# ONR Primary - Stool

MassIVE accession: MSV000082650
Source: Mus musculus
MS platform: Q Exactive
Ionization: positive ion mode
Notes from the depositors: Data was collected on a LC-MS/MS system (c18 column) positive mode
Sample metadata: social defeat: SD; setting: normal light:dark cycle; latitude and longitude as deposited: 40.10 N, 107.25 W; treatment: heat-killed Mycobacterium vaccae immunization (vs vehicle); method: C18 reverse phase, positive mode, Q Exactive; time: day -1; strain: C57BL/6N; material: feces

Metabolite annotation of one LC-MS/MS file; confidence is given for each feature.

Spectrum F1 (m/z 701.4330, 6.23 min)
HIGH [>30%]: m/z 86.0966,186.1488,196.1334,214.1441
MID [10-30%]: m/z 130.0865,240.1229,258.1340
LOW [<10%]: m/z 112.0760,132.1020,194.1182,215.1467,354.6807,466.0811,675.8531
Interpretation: C34H61N4O11+; most likely C34H57N3O11 as [M+NH4]+. No structure assigned. (p = 0.94).
Peak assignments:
  258.1340 = C12H20NO5+
  240.1229 = C12H18NO4+
  214.1441 = C11H20NO3+
  196.1334 = C11H18NO2+
  194.1182 = C11H16NO2+
  186.1488 = C10H20NO2+
  132.1020 = C6H14NO2+
  130.0865 = C6H12NO2+
  112.0760 = C6H10NO+
  86.0966 = C5H12N+
Possible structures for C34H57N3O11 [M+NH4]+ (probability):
  CCC(C(=O)O)C1C(=O)OC(C(C)C)C(=O)N(C)C(C(C)C)C(=O)OC(C(C)C)C(=O)N(C)C(C(C)C)C(=O)OC(C(C)C)C(=O)N1C (in silico): 0.06
  CC(C)C1OC(=O)C(C(C)C)N(C)C(=O)C(C(C)C)OC(=O)C(C(C)CC(=O)O)N(C)C(=O)C(C(C)C)OC(=O)C(C(C)C)N(C)C1=O (in silico): 0.04
  CCC(C(=O)O)C1OC(=O)C(C(C)C)N(C)C(=O)C(C(C)C)OC(=O)C(C(C)C)N(C)C(=O)C(C(C)C)OC(=O)C(C(C)C)N(C)C1=O (in silico): 0.03
  other: 0.87

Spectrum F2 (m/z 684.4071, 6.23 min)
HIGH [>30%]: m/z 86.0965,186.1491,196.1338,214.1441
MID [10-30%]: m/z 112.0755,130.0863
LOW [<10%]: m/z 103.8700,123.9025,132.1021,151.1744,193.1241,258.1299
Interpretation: Ion formula C34H58N3O11+; adduct and structure open. (p = 0.94).
Peak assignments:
  258.1299 = C7H20N3O7+
  214.1441 = C11H20NO3+
  196.1338 = C11H18NO2+
  186.1491 = C10H20NO2+
  132.1021 = C6H14NO2+
  130.0863 = C6H12NO2+
  112.0755 = C6H10NO+
  86.0965 = C5H12N+

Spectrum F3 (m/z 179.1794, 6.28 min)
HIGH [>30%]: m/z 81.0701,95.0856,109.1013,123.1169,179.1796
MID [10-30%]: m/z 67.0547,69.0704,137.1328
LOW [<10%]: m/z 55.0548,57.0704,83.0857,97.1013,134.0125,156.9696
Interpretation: Ion formula C13H23+; adduct and structure open. (p = 1.00).
Peak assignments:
  179.1796 = C13H23+ precursor
  137.1328 = C10H17+ (loss of C3H6)
  123.1169 = C9H15+ (loss of C4H8)
  109.1013 = C8H13+ (loss of C5H10)
  95.0856 = C7H11+ (loss of C6H12)
  83.0857 = C6H11+ (loss of C7H12)
  81.0701 = C6H9+ (loss of C7H14)
  69.0704 = C5H9+ (loss of C8H14)
  67.0547 = C5H7+ (loss of C8H16)
  57.0704 = C4H9+ (loss of C9H14)
  55.0548 = C4H7+ (loss of C9H16)

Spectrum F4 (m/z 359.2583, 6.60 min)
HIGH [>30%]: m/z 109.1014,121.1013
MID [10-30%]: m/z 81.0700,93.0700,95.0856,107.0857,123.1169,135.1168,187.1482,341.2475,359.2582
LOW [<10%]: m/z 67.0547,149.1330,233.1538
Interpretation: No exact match. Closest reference: 5-hydroxyviscida-3,14-dien-16-oic acid, CC(=CCCC(C)C1CCC(C)C12CC=C(C)C(O)C2)C(=O)O ([M+H-H2O]+ 303.2319), shifted by +56.0262 (+C3H4O). Ion formula C23H35O3+. The link is tentative.
Peak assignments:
  359.2582 = C23H35O3+ precursor
  341.2475 = C23H33O2+ (loss of H2O)
  187.1482 = C14H19+ (loss of C9H16O3)
  149.1330 = C11H17+
  135.1168 = C10H15+
  123.1169 = C9H15+
  121.1013 = C9H13+
  109.1014 = C8H13+
  107.0857 = C8H11+
  95.0856 = C7H11+
  93.0700 = C7H9+
  81.0700 = C6H9+
  67.0547 = C5H7+

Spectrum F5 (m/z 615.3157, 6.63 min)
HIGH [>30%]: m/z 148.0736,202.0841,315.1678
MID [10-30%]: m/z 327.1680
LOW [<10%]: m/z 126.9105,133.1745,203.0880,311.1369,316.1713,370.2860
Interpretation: C33H44N4NaO6+; most likely C33H44N4O6 as [M+Na]+. No structure assigned. (p = 0.97).
Peak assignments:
  202.0841 = C10H13NNaO2+
  148.0736 = C7H11NNaO+
Possible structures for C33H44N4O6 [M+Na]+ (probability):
  C=CC1=C(C)C(Cc2[nH]c(CC3=C(CCC(=O)O)C(C)C(=CC4NC(=O)C(C)C4CC)N3)c(CCC(=O)O)c2C)NC1=O: 0.14
  other: 0.86

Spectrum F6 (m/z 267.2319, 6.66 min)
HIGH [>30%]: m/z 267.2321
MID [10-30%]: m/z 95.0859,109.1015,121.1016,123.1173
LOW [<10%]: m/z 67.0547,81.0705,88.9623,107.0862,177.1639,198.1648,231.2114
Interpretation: Ion formula C17H31O2+; adduct and structure open. (p = 1.00).
Peak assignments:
  267.2321 = C17H31O2+ precursor
  231.2114 = C17H27+ (loss of 2 H2O)
  177.1639 = C13H21+ (loss of C4H10O2)
  123.1173 = C9H15+ (loss of C8H16O2)
  121.1016 = C9H13+ (loss of C8H18O2)
  109.1015 = C8H13+ (loss of C9H18O2)
  107.0862 = C8H11+ (loss of C9H20O2)
  95.0859 = C7H11+ (loss of C10H20O2)
  81.0705 = C6H9+ (loss of C11H22O2)
  67.0547 = C5H7+

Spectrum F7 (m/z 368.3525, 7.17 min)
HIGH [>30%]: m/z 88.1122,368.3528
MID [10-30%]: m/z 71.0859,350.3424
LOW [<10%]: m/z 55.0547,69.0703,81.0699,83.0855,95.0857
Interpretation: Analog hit: 3-hydroxyoctadecanoyl amylamine | CCCCCCCCCCCCCCCC(O)CC(=O)NCCCCC | [M+H]+ | delta -2.0157 | -H2. Ion C23H46NO2+, neutral C23H45NO2. The scaffold is a hypothesis.
Peak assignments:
  368.3528 = C23H46NO2+ precursor
  350.3424 = C23H44NO+ (loss of H2O)
  95.0857 = C7H11+
  88.1122 = C5H14N+
  83.0855 = C6H11+
  81.0699 = C6H9+
  71.0859 = C5H11+
  69.0703 = C5H9+
  55.0547 = C4H7+

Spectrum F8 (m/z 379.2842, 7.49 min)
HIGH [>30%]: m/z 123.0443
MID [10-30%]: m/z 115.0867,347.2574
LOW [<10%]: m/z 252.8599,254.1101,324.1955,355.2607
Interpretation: C23H39O4+; most likely C23H38O4 as [M+H]+. No structure assigned. (p = 0.95).
Peak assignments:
  347.2574 = C22H35O3+ (loss of CH4O)
  123.0443 = C7H7O2+

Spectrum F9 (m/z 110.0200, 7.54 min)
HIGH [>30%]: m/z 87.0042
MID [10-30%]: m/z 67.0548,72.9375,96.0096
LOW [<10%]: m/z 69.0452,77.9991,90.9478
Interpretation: Unassigned.

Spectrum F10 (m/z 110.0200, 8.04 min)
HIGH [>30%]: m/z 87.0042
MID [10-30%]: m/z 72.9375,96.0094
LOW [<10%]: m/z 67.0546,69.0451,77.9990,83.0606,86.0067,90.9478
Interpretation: No confident match or formula.

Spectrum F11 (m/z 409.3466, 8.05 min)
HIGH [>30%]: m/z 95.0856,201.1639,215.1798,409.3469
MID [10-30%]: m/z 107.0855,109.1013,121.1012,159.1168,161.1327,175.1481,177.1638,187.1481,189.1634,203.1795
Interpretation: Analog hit: methyl betulonate | C=C(C)C1CCC2(C(=O)OC)CCC3(C)C(CCC4C5(C)CCC(=O)C(C)(C)C5CCC43C)C12 | [M+H-H2O]+ | delta -42.0106 | -C2H2O. Ion formula C29H45O+. The formula is firmer than the structure.
Peak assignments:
  409.3469 = C29H45O+ precursor
  215.1798 = C16H23+ (loss of C13H22O)
  203.1795 = C15H23+
  201.1639 = C15H21+
  189.1634 = C14H21+
  187.1481 = C14H19+
  177.1638 = C13H21+
  175.1481 = C13H19+
  161.1327 = C12H17+
  159.1168 = C12H15+
  121.1012 = C9H13+
  109.1013 = C8H13+
  107.0855 = C8H11+
  95.0856 = C7H11+
